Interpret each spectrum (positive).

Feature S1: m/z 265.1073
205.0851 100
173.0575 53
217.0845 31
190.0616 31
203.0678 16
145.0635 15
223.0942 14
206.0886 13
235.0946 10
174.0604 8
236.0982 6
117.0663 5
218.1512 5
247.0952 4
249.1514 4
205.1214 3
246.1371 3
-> Peaks explained: 205.0851 C12H13O3+, 173.0575 C11H9O2+. Composition C14H17O5+; not identified further. Estimated probability 1.00. Retention time: 2.7 min.

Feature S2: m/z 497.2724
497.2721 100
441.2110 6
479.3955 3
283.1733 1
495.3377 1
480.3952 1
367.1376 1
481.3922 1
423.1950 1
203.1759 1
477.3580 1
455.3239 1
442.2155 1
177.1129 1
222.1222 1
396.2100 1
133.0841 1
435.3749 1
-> Likely formula C24H42O9 ([M+Na]+, ion C24H42NaO9+). Another ion of the same compound would help confirm this. Estimated probability 0.90. Retention time: 5.1 min.

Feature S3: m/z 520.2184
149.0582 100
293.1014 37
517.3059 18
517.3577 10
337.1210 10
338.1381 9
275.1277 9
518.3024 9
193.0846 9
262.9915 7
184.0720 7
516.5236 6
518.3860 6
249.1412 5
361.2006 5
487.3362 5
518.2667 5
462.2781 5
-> Composition C26H34NO10+; not identified further. Another ion of the same compound would help confirm this. Estimated probability 0.96. Retention time: 4.2 min.

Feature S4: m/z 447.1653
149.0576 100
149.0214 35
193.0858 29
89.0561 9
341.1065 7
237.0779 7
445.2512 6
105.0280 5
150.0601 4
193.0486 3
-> Fragments: 193.0858 C11H13O3+, 149.0576 C9H9O2+, 149.0214 C8H5O3+. Likely formula C23H26O9 ([M+H]+, ion C23H27O9+). Likely class: Benzene and substituted derivatives. Estimated probability 0.92. Retention time: 3.7 min.
Possible structures for C23H26O9 [M+H]+ (probability): O=C(OCCOCCOC(=O)c1ccccc1C(=O)OCCOCCO)c1ccccc1 (in silico): 0.22 | not listed: 0.78

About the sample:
Source: Homo sapiens
MS platform: maXis
Material: skin
Clinical group: healthy
Dataset: DrugMetabolism
MassIVE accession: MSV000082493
